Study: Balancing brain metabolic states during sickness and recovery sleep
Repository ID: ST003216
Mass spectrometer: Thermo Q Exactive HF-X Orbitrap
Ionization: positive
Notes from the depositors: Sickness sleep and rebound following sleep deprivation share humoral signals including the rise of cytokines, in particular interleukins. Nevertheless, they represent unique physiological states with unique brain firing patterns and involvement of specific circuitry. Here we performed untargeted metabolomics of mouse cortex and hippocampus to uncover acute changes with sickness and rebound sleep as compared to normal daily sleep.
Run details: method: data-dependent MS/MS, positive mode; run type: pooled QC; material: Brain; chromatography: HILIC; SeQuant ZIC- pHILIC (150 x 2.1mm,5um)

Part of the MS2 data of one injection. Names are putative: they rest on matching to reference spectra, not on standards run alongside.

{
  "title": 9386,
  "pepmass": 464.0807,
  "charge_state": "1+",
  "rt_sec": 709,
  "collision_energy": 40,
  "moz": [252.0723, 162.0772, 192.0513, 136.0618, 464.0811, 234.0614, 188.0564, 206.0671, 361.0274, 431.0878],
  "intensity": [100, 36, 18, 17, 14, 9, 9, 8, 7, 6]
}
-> Formula C14H18N5O11P, ion [M+H]+. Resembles 2-[[9-[(2S,3S,4R,5R)-3,4-dihydroxy-5-(phosphonooxymethyl)oxolan-2-yl]purin-6-yl]amino]butanedioic acid (N(c1ncnc2c1ncn2C1OC(COP(=O)(O)O)C(O)C1O)C(CC(=O)O)C(=O)O) but not peak for peak; possibly an isomer.
Peak formulas, by exact mass: m/z 136.0618 C5H6N5+; m/z 162.0772 C7H8N5+; m/z 188.0564 C8H6N5O+; m/z 192.0513 C7H6N5O2+; m/z 206.0671 C8H8N5O2+; m/z 252.0723 C9H10N5O4+; m/z 464.0811 C14H19N5O11P+ precursor

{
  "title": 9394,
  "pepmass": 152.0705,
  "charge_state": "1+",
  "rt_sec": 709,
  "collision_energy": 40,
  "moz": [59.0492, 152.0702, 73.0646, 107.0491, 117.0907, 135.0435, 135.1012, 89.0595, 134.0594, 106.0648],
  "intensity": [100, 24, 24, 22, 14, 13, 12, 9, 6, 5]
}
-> Composition C8H10NO2+; not identified further.
Peak formulas, by exact mass: m/z 59.0492 C3H7O+ (C5H3NO lost); m/z 106.0648 C7H8N+ (CH2O2 lost); m/z 107.0491 C7H7O+ (CH3NO lost); m/z 134.0594 C8H8NO+ (H2O lost); m/z 135.0435 C8H7O2+ (NH3 lost); m/z 152.0702 C8H10NO2+ precursor
Candidates, with the chance of each: Norepinephrine, NCC(O)c1ccc(O)c(O)c1 as [M+H-H2O]+ (0.30); Indoline-5,6-diol, Oc1cc2c(cc1O)NCC2 as [M+H]+ (0.07); none of these (0.63)

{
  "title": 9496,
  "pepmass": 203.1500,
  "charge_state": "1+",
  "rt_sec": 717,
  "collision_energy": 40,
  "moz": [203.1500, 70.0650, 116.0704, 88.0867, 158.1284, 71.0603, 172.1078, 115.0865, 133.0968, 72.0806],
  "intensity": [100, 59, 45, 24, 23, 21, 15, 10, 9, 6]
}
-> [M+H]+ of Symmetric dimethylarginine (C8H18N4O2); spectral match. CN=C(NC)NCCCC(N)C(=O)O The spectrum does not separate it from N,N-dimethylarginine (CN(C)C(=N)NCCCC(N)C(=O)O).
Peak formulas, by exact mass: m/z 70.0650 C4H8N+; m/z 71.0603 C3H7N2+; m/z 72.0806 C4H10N+; m/z 88.0867 C3H10N3+; m/z 115.0865 C5H11N2O+ (C3H8N2O lost); m/z 116.0704 C5H10NO2+ (C3H9N3 lost); m/z 133.0968 C5H13N2O2+ (C3H6N2 lost); m/z 158.1284 C7H16N3O+ (CH3NO lost); m/z 172.1078 C7H14N3O2+ (CH5N lost); m/z 203.1500 C8H19N4O2+ precursor

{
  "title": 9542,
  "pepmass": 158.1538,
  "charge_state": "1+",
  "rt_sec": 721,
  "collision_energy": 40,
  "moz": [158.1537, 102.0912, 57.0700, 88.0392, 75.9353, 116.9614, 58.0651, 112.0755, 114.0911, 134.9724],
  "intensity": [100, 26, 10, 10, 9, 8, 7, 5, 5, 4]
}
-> Composition C9H20NO+; not identified further.
Peak formulas, by exact mass: m/z 57.0700 C4H9+; m/z 58.0651 C3H8N+; m/z 102.0912 C5H12NO+ (C4H8 lost); m/z 114.0911 C6H12NO+ (C3H8 lost); m/z 158.1537 C9H20NO+ precursor

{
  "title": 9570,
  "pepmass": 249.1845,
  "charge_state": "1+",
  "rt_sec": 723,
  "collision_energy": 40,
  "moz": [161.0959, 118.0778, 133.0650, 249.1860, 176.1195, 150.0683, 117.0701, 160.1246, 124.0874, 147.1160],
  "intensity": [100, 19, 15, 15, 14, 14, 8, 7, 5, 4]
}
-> Composition C16H25O2+; not identified further. Likely class: Organooxygen compounds.
Peak formulas, by exact mass: m/z 117.0701 C9H9+; m/z 118.0778 C9H10+•; m/z 133.0650 C9H9O+; m/z 147.1160 C11H15+; m/z 150.0683 C9H10O2+•; m/z 161.0959 C11H13O+ (C5H12O lost); m/z 176.1195 C12H16O+•; m/z 249.1860 C16H25O2+ precursor

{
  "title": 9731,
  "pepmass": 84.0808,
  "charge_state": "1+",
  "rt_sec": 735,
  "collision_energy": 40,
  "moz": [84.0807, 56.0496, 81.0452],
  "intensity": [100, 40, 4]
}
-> Composition C5H10N+; not identified further. May be an in-source fragment.
Peak formulas, by exact mass: m/z 56.0496 C3H6N+ (C2H4 lost); m/z 84.0807 C5H10N+ precursor

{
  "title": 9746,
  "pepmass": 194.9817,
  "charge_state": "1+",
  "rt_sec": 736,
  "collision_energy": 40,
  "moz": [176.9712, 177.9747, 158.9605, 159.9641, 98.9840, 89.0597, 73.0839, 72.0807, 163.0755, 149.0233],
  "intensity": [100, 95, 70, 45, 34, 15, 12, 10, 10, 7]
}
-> Composition CH9O7P2+; not identified further. This ion alone may not settle the call.
Peak formulas, by exact mass: m/z 98.9840 H4O4P+ (CH5O3P lost); m/z 158.9605 CH5O5P2+ (2 H2O lost); m/z 176.9712 CH7O6P2+ (H2O lost)

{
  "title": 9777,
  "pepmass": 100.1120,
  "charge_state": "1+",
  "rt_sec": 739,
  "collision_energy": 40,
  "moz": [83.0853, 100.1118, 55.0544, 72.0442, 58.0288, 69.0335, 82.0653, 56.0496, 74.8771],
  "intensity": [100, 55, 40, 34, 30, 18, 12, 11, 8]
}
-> [M+H]+, C6H13N, NC1CCCCC1, Cyclohexylamine [level 2].
Peak formulas, by exact mass: m/z 55.0544 C4H7+ (C2H7N lost); m/z 83.0853 C6H11+ (NH3 lost); m/z 100.1118 C6H14N+ precursor

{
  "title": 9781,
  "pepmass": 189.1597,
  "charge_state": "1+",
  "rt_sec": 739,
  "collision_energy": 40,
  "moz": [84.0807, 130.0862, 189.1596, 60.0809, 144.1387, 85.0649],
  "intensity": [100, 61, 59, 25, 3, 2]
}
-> Composition C9H21N2O2+; not identified further. Likely class: Carboxylic acids and derivatives.
Peak formulas, by exact mass: m/z 60.0809 C3H10N+; m/z 84.0807 C5H10N+; m/z 130.0862 C6H12NO2+ (C3H9N lost); m/z 189.1596 C9H21N2O2+ precursor

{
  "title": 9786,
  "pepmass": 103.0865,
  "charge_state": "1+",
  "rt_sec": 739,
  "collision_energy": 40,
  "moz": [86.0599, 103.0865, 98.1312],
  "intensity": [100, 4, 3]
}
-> Composition C4H11N2O+; not identified further. This ion alone may not settle the call.
Peak formulas, by exact mass: m/z 86.0599 C4H8NO+ (NH3 lost); m/z 103.0865 C4H11N2O+ precursor

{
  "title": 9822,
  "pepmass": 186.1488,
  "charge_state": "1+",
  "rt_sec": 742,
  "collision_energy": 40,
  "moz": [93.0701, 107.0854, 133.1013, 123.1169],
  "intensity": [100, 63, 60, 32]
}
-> Composition C10H20NO2+; not identified further.
Peak formulas, by exact mass: m/z 93.0701 C7H9+ (C3H11NO2 lost); m/z 107.0854 C8H11+ (C2H9NO2 lost); m/z 123.1169 C9H15+ (CH5NO2 lost); m/z 133.1013 C10H13+ (2 H2O + NH3 lost)

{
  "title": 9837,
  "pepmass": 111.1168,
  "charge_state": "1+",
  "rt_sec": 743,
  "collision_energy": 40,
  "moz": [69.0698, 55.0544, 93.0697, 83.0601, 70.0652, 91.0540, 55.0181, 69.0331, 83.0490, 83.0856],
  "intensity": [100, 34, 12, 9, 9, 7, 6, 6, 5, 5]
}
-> Composition C8H15+; not identified further.
Peak formulas, by exact mass: m/z 55.0544 C4H7+ (C4H8 lost); m/z 69.0698 C5H9+ (C3H6 lost); m/z 83.0856 C6H11+ (C2H4 lost)

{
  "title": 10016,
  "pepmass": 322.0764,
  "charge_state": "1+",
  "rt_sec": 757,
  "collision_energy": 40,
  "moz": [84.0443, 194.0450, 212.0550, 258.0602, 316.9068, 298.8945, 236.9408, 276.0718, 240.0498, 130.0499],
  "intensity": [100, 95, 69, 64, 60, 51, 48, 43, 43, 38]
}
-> C11H16NO10+; most likely C11H15NO10 as [M+H]+. No structure assigned. Likely class: Carboxylic acids and derivatives.
Peak formulas, by exact mass: m/z 84.0443 C4H6NO+; m/z 130.0499 C5H8NO3+; m/z 194.0450 C9H8NO4+; m/z 212.0550 C9H10NO5+; m/z 240.0498 C10H10NO6+ (CH6O4 lost); m/z 258.0602 C10H12NO7+ (CH2O2 + H2O lost); m/z 276.0718 C10H14NO8+ (CH2O2 lost)
Candidates for C11H15NO10 [M+H]+, with the chance of each: O=C(O)CCC(NC(=O)CC(O)(CC(=O)O)C(=O)O)C(=O)O (0.37); O=C(O)CCC(NC(=O)C(O)(CC(=O)O)CC(=O)O)C(=O)O (0.11); NC(CCC(=O)O)C(=O)OC(CC(=O)O)(CC(=O)O)C(=O)O (0.06); none of these (0.46)

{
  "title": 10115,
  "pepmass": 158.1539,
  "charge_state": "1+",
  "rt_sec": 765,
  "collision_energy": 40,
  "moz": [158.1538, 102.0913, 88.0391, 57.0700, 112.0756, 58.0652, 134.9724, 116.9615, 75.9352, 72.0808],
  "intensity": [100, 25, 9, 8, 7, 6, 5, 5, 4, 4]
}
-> Composition C9H20NO+; not identified further.
Peak formulas, by exact mass: m/z 57.0700 C4H9+; m/z 58.0652 C3H8N+; m/z 72.0808 C4H10N+ (C5H10O lost); m/z 102.0913 C5H12NO+ (C4H8 lost); m/z 158.1538 C9H20NO+ precursor

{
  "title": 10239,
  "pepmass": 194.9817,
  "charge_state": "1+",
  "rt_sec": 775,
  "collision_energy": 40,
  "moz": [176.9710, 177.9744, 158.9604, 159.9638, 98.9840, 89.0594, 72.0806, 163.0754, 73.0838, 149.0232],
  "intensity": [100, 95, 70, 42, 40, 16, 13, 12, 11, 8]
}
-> Composition CH9O7P2+; not identified further. This ion alone may not settle the call.
Peak formulas, by exact mass: m/z 98.9840 H4O4P+ (CH5O3P lost); m/z 158.9604 CH5O5P2+ (2 H2O lost); m/z 176.9710 CH7O6P2+ (H2O lost)

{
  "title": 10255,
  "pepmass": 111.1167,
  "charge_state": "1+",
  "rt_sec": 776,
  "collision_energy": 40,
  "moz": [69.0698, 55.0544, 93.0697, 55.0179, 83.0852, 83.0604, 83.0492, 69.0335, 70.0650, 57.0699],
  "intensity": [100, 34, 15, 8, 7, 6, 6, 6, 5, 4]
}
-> Composition C8H15+; not identified further.
Peak formulas, by exact mass: m/z 55.0544 C4H7+ (C4H8 lost); m/z 57.0699 C4H9+ (C4H6 lost); m/z 69.0698 C5H9+ (C3H6 lost); m/z 83.0852 C6H11+ (C2H4 lost)

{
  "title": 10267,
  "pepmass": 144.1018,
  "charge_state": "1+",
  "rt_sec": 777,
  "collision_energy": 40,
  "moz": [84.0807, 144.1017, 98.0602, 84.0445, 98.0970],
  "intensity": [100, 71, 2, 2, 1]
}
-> Composition C7H14NO2+; not identified further.
Peak formulas, by exact mass: m/z 84.0807 C5H10N+ (C2H4O2 lost); m/z 144.1017 C7H14NO2+ precursor

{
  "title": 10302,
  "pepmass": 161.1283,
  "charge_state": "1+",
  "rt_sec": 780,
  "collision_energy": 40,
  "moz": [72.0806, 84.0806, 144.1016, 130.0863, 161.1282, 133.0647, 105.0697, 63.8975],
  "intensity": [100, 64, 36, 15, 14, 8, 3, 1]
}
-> Composition C7H17N2O2+; not identified further. Likely class: Carboxylic acids and derivatives.
Peak formulas, by exact mass: m/z 72.0806 C4H10N+ (C3H7NO2 lost); m/z 84.0806 C5H10N+ (C2H7NO2 lost); m/z 130.0863 C6H12NO2+ (CH5N lost); m/z 144.1016 C7H14NO2+ (NH3 lost); m/z 161.1282 C7H17N2O2+ precursor

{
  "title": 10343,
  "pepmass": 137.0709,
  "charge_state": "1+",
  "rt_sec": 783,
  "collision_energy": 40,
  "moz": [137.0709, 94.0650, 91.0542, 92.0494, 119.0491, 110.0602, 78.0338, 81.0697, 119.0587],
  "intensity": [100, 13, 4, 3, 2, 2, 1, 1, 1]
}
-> Composition C7H9N2O+; not identified further.
Peak formulas, by exact mass: m/z 78.0338 C5H4N+ (C2H5NO lost); m/z 81.0697 C6H9+ (CN2O lost); m/z 92.0494 C6H6N+ (CH3NO lost); m/z 94.0650 C6H8N+ (HNCO lost); m/z 110.0602 C6H8NO+ (HCN lost); m/z 137.0709 C7H9N2O+ precursor

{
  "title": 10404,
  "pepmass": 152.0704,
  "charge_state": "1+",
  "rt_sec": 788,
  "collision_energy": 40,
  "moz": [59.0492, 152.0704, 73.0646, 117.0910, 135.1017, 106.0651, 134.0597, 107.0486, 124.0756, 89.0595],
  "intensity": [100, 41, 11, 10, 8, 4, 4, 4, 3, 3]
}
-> Composition C8H10NO2+; not identified further.
Peak formulas, by exact mass: m/z 59.0492 C3H7O+ (C5H3NO lost); m/z 152.0704 C8H10NO2+ precursor
Candidates, with the chance of each: Norepinephrine, NCC(O)c1ccc(O)c(O)c1 as [M+H-H2O]+ (0.30); Indoline-5,6-diol, Oc1cc2c(cc1O)NCC2 as [M+H]+ (0.07); none of these (0.63)

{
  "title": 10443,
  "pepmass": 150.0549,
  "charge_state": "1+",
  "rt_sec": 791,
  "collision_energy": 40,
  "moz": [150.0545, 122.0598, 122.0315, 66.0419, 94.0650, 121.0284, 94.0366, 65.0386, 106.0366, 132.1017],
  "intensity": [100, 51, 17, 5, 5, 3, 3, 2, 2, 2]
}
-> Composition C8H8NO2+; not identified further.
Peak formulas, by exact mass: m/z 65.0386 C5H5+ (C3H3NO2 lost); m/z 94.0650 C6H8N+ (C2O2 lost); m/z 121.0284 C7H5O2+ (CH3N lost); m/z 122.0598 C7H8NO+ (CO lost); m/z 150.0545 C8H8NO2+ precursor

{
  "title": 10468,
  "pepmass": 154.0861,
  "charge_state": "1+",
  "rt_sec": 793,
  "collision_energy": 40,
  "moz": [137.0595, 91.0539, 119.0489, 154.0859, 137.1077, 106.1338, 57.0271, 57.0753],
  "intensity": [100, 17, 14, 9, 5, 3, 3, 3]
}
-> Composition C8H12NO2+; not identified further.
Peak formulas, by exact mass: m/z 91.0539 C7H7+ (CH5NO2 lost); m/z 119.0489 C8H7O+ (H2O + NH3 lost); m/z 137.0595 C8H9O2+ (NH3 lost); m/z 154.0859 C8H12NO2+ precursor

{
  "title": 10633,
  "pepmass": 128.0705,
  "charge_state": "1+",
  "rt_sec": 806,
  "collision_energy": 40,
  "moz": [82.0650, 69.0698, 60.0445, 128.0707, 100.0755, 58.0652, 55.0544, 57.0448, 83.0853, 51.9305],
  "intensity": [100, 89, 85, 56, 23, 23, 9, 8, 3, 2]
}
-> Composition C6H10NO2+; not identified further.
Peak formulas, by exact mass: m/z 55.0544 C4H7+ (C2H3NO2 lost); m/z 58.0652 C3H8N+ (C3H2O2 lost); m/z 60.0445 C2H6NO+ (C4H4O lost); m/z 69.0698 C5H9+ (CHNO2 lost); m/z 82.0650 C5H8N+ (CH2O2 lost); m/z 100.0755 C5H10NO+ (CO lost); m/z 128.0707 C6H10NO2+ precursor

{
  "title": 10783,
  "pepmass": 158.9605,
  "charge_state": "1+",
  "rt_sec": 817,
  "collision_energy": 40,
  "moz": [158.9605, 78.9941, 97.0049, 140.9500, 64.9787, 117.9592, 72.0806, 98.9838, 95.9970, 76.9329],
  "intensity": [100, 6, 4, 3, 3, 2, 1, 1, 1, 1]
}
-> Composition CH5O5P2+; not identified further. This ion alone may not settle the call.
Peak formulas, by exact mass: m/z 140.9500 CH3O4P2+ (H2O lost); m/z 158.9605 CH5O5P2+ precursor

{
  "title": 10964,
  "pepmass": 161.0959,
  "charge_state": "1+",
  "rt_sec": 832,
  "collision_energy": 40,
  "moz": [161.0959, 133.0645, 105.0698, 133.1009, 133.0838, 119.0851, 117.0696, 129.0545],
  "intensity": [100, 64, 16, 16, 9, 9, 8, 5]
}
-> Composition C11H13O+; not identified further. May be an in-source fragment.
Peak formulas, by exact mass: m/z 105.0698 C8H9+ (C3H4O lost); m/z 117.0696 C9H9+ (C2H4O lost); m/z 119.0851 C9H11+ (C2H2O lost); m/z 133.0645 C9H9O+ (C2H4 lost); m/z 133.1009 C10H13+ (CO lost); m/z 161.0959 C11H13O+ precursor

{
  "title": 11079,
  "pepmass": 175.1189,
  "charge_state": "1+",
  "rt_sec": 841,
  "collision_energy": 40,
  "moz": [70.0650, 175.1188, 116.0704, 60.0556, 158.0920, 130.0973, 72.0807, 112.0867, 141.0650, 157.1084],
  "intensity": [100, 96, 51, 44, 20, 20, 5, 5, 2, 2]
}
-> Arginine, C6H14N4O2, [M+H]+, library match (level 2). SMILES N=C(N)NCCCC(N)C(=O)O. Belongs to Organic acids and derivatives > Carboxylic acids and derivatives.
Peak formulas, by exact mass: m/z 70.0650 C4H8N+; m/z 72.0807 C4H10N+; m/z 112.0867 C5H10N3+ (CH5NO2 lost); m/z 116.0704 C5H10NO2+ (*CCCC(N)C(=O)O); m/z 130.0973 C5H12N3O+ (CH3NO lost); m/z 157.1084 C6H13N4O+ (H2O lost); m/z 158.0920 C6H12N3O2+ (NH3 lost); m/z 175.1188 C6H15N4O2+ precursor

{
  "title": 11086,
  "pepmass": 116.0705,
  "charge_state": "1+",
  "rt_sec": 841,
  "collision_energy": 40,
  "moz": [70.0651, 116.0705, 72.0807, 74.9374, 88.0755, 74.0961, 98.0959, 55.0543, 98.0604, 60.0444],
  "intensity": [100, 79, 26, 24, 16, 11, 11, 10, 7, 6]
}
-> Composition C5H10NO2+; not identified further. May be an in-source fragment.
Peak formulas, by exact mass: m/z 55.0543 C4H7+ (CH3NO2 lost); m/z 60.0444 C2H6NO+ (C3H4O lost); m/z 70.0651 C4H8N+ (CH2O2 lost); m/z 72.0807 C4H10N+ (CO2 lost); m/z 88.0755 C4H10NO+ (CO lost); m/z 98.0604 C5H8NO+ (H2O lost); m/z 116.0705 C5H10NO2+ precursor

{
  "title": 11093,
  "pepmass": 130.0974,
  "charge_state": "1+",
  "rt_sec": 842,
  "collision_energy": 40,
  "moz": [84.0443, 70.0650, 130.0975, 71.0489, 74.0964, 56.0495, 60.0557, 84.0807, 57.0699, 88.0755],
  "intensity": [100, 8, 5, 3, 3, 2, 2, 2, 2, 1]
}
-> Composition C5H12N3O+; not identified further. May be an in-source fragment.
Peak formulas, by exact mass: m/z 70.0650 C4H8N+ (CH4N2O lost); m/z 84.0443 C4H6NO+ (CH6N2 lost); m/z 130.0975 C5H12N3O+ precursor

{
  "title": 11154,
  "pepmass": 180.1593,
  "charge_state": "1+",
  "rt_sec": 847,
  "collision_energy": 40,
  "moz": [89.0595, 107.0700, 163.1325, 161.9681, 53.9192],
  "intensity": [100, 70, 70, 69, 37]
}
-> Composition C8H22NO3+; not identified further.
Peak formulas, by exact mass: m/z 89.0595 C4H9O2+ (C4H13NO lost); m/z 107.0700 C4H11O3+ (C4H11N lost); m/z 163.1325 C8H19O3+ (NH3 lost)

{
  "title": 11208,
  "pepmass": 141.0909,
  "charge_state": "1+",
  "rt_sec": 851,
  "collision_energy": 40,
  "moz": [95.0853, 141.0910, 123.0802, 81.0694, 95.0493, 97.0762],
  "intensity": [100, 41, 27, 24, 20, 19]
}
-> Composition C8H13O2+; not identified further.
Peak formulas, by exact mass: m/z 81.0694 C6H9+ (C2H4O2 lost); m/z 95.0493 C6H7O+ (C2H6O lost); m/z 95.0853 C7H11+ (CH2O2 lost); m/z 123.0802 C8H11O+ (H2O lost); m/z 141.0910 C8H13O2+ precursor

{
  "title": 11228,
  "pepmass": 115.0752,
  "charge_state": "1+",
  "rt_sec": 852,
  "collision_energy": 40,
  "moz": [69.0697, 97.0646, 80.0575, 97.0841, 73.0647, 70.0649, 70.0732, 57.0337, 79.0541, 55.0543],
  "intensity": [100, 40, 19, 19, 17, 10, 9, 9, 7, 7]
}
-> C6H11O2+; most likely C6H10O2 as [M+H]+. No structure assigned.
Peak formulas, by exact mass: m/z 55.0543 C4H7+ (C2H4O2 lost); m/z 57.0337 C3H5O+ (C3H6O lost); m/z 69.0697 C5H9+ (CH2O2 lost); m/z 73.0647 C4H9O+ (C2H2O lost); m/z 79.0541 C6H7+ (2 H2O lost); m/z 97.0646 C6H9O+ (H2O lost)
Candidates for C6H10O2 [M+H]+, with the chance of each: Caprolactone, O=C1CCCCCO1 (0.26); Hexane-2,5-dione, CC(=O)CCC(C)=O (0.04); Gamma-Caprolactone, CCC1CCC(=O)O1 (0.04); 3,4-hexanedione, CCC(=O)C(=O)CC (0.04); none of these (0.62)

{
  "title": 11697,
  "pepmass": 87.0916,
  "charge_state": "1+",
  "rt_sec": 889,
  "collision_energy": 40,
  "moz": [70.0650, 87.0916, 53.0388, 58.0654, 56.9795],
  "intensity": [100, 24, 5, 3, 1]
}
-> Composition C4H11N2+; not identified further. This ion alone may not settle the call.
Peak formulas, by exact mass: m/z 70.0650 C4H8N+ (NH3 lost); m/z 87.0916 C4H11N2+ precursor

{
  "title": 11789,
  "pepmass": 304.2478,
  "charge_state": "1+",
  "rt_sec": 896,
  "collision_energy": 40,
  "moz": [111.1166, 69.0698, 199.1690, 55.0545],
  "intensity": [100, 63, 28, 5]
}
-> [M+NH4]+ of C16H30O4: 2,2,4-Trimethyl-1,3-pentadienol diisobutyrate, CC(C)C(=O)OCC(C)(C)C(OC(=O)C(C)C)C(C)C, or an isomer much like it. Likely class: Carboxylic acids and derivatives.
Peak formulas, by exact mass: m/z 55.0545 C4H7+; m/z 69.0698 C5H9+; m/z 111.1166 C8H15+; m/z 199.1690 C12H23O2+
Candidates for C16H30O4 [M+NH4]+, with the chance of each: 2,2,4-Trimethyl-1,3-pentadienol diisobutyrate, CC(C)C(=O)OCC(C)(C)C(OC(=O)C(C)C)C(C)C (0.45); none of these (0.55)

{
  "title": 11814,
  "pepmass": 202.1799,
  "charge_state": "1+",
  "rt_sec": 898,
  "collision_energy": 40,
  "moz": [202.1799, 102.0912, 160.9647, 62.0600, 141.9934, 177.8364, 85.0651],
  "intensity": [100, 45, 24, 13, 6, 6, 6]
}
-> C11H24NO2+; most likely C11H23NO2 as [M+H]+. No structure assigned. Likely class: Piperidines.
Peak formulas, by exact mass: m/z 62.0600 C2H8NO+; m/z 85.0651 C5H9O+; m/z 102.0912 C5H12NO+; m/z 202.1799 C11H24NO2+ precursor
Candidates for C11H23NO2 [M+H]+, with the chance of each: 4-Hydroxy-1-(2-hydroxyethyl)-2,2,6,6-tetramethylpiperidine, CC1(C)CC(O)CC(C)(C)N1CCO (0.37); 1-(2-hydroxyethyl)-2,2,5,6-tetramethylpiperidin-4-ol, CC1C(O)CC(C)(C)N(CCO)C1C (0.04); 1-(2-hydroxyethyl)-2,2,5,5-tetramethylpiperidin-4-ol, CC1(C)CN(CCO)C(C)(C)CC1O (0.04); none of these (0.55)

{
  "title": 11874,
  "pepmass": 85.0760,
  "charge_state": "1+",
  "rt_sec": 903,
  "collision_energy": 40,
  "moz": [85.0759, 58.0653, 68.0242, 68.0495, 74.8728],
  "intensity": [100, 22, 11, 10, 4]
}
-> Composition C4H9N2+; not identified further.
Peak formulas, by exact mass: m/z 58.0653 C3H8N+ (HCN lost); m/z 68.0495 C4H6N+ (NH3 lost); m/z 85.0759 C4H9N2+ precursor

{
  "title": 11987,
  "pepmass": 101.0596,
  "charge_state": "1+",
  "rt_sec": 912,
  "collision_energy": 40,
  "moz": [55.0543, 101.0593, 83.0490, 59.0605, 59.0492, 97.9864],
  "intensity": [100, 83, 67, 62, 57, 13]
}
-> C5H9O2+; most likely C5H8O2 as [M+H]+. No structure assigned.
Peak formulas, by exact mass: m/z 55.0543 C4H7+ (CH2O2 lost); m/z 59.0492 C3H7O+ (C2H2O lost); m/z 83.0490 C5H7O+ (H2O lost); m/z 101.0593 C5H9O2+ precursor
Candidates for C5H8O2 [M+H]+, with the chance of each: 5-valerolactone, O=C1CCCCO1 (0.14); 4-pentenoic acid, C=CCCC(=O)O (0.08); Gamma-Valerolactone, CC1CCC(=O)O1 (0.06); Tiglic acid, CC=C(C)C(=O)O (0.04); Acetylacetone, CC(=O)CC(C)=O (0.03); none of these (0.65)

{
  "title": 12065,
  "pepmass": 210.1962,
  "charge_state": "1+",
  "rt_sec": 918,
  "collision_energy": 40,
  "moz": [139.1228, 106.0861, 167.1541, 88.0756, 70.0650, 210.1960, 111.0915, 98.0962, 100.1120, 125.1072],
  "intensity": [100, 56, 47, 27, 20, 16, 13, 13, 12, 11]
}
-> Composition C12H24N3+; not identified further.
Peak formulas, by exact mass: m/z 70.0650 C4H8N+; m/z 98.0962 C6H12N+; m/z 100.1120 C6H14N+; m/z 111.0915 C6H11N2+ (C6H13N lost); m/z 125.1072 C7H13N2+ (C5H11N lost); m/z 139.1228 C8H15N2+ (C4H9N lost); m/z 167.1541 C10H19N2+ (C2H5N lost); m/z 210.1960 C12H24N3+ precursor

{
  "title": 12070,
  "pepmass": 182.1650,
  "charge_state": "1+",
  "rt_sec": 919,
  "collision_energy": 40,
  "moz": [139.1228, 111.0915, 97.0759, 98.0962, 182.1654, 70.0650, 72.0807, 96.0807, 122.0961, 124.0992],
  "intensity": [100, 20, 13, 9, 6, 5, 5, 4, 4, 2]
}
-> C10H20N3+; most likely C10H19N3 as [M+H]+. No structure assigned.
Peak formulas, by exact mass: m/z 70.0650 C4H8N+; m/z 72.0807 C4H10N+; m/z 96.0807 C6H10N+ (C4H10N2 lost); m/z 97.0759 C5H9N2+ (C5H11N lost); m/z 98.0962 C6H12N+ (C4H8N2 lost); m/z 111.0915 C6H11N2+ (C4H9N lost); m/z 139.1228 C8H15N2+ (C2H5N lost); m/z 182.1654 C10H20N3+ precursor
